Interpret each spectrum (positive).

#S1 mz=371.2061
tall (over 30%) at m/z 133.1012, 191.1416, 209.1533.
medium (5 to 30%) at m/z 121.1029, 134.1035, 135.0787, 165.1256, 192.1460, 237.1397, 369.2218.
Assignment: Composition C19H31O7+; not identified further. Estimated probability 0.98. tR 3.2 min.
Annotated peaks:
133.1012 = C10H13+
191.1416 = C13H19O+
209.1533 = C13H21O2+

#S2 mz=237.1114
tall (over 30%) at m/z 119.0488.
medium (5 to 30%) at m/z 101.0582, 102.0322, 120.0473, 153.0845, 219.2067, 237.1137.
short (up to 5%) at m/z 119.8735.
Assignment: Composition C13H17O4+; not identified further. Likely class: Benzene and substituted derivatives. Estimated probability 0.97. tR 5.5 min.
Annotated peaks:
119.0488 = C8H7O+
237.1137 = C13H17O4+ (precursor)

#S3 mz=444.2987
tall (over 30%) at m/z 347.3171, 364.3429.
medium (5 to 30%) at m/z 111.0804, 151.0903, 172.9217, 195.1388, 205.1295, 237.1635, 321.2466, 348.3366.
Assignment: Composition C20H46NO7S+; not identified further. Another ion of the same compound would help confirm this. Estimated probability 0.95. tR 6.7 min.
Annotated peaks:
111.0804 = C7H11O+
195.1388 = C12H19O2+
237.1635 = C18H21+
321.2466 = C17H37O3S+
347.3171 = C20H43O4+ (H3NO3S lost)

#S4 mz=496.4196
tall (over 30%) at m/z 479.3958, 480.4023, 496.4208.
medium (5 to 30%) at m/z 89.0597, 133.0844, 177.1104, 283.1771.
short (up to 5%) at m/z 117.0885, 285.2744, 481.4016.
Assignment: Composition C26H58NO7+; not identified further. Another ion of the same compound would help confirm this. Estimated probability 0.90. tR 7.2 min.
Annotated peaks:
283.1771 = C12H27O7+
479.3958 = C26H55O7+ (NH3 lost)
496.4208 = C26H58NO7+ (precursor)

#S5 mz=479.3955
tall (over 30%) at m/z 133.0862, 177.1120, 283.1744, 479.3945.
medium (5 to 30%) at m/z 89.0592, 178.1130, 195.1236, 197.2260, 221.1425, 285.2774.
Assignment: C26H55O7+; most likely C26H54O7 as [M+H]+. No structure assigned. Likely class: Organooxygen compounds. Estimated probability 0.92. tR 7.2 min.
Possible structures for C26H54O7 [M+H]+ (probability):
3,6,9,12,15,18-Hexaoxadotriacontan-1-ol, CCCCCCCCCCCCCCOCCOCCOCCOCCOCCOCCO (0.47)
not listed (0.53)
Annotated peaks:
195.1236 = C8H19O5+
197.2260 = C14H29+
283.1744 = C12H27O7+
285.2774 = C18H37O2+
479.3945 = C26H55O7+ (precursor)

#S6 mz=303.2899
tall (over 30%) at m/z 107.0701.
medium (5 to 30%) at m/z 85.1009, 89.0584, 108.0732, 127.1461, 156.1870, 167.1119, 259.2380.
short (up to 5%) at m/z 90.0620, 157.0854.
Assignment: C18H39O3+; most likely C18H38O3 as [M+H]+. No structure assigned. Estimated probability 0.95. tR 7.3 min.
Possible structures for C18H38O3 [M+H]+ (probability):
2-(2-tetradecoxyethoxy)ethanol, CCCCCCCCCCCCCCOCCOCCO (0.52)
not listed (0.48)
Annotated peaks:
85.1009 = C6H13+
107.0701 = C4H11O3+

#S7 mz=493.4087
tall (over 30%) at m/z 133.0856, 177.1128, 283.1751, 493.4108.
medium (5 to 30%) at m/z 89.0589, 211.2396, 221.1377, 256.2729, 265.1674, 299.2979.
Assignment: C27H57O7+; most likely C27H56O7 as [M+H]+. No structure assigned. Likely class: Organooxygen compounds. Estimated probability 0.96. tR 7.5 min.
Possible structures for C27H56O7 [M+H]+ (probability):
CCCCCCCCCCCCCCCOCCOCCOCCOCCOCCOCCO (0.45)
CC(C)CCCC(C)CCCC(C)CCOCCOCCOCCOCCOCCOCCO (0.04)
not listed (0.51)
Annotated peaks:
283.1751 = C12H27O7+
493.4108 = C27H57O7+ (precursor)

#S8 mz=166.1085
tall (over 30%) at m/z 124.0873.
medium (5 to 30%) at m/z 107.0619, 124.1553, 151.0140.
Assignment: C7H12N5+; most likely C7H11N5 as [M+H]+. No structure assigned. Estimated probability 0.93. tR 8.0 min.
Possible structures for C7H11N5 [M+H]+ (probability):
2-(4,6-dimethylpyrimidin-2-yl)guanidine, Cc1cc(C)nc(N=C(N)N)n1 (0.18)
2-(2,6-dimethylpyrimidin-4-yl)guanidine, Cc1cc(N=C(N)N)nc(C)n1 (0.06)
6-[(E)-but-1-enyl]-1,3,5-triazine-2,4-diamine, CCC=Cc1nc(N)nc(N)n1 (0.06)
not listed (0.70)
Annotated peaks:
124.0873 = C6H10N3+ (CH2N2 lost)

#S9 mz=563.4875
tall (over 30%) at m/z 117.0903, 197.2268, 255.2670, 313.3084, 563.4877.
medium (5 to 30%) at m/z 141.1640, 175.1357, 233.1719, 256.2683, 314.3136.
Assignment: C32H67O7+; most likely C32H66O7 as [M+H]+. No structure assigned. Likely class: Organooxygen compounds. Estimated probability 0.90. tR 8.7 min.
Possible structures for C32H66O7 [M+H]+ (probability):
CCCCCCCCCCCCCCOCC(C)OCC(C)OCC(C)OCC(C)OCC(C)OCC(C)O (in silico) (0.19)
not listed (0.81)
Annotated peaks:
117.0903 = C6H13O2+
141.1640 = C10H21+
197.2268 = C14H29+
255.2670 = C17H35O+
313.3084 = C20H41O2+
563.4877 = C32H67O7+ (precursor)

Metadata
Species: Homo sapiens
MS platform: maXis
Preparation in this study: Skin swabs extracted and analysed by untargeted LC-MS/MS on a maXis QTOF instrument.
Material: skin swab
Clinical group: psoriasis
Data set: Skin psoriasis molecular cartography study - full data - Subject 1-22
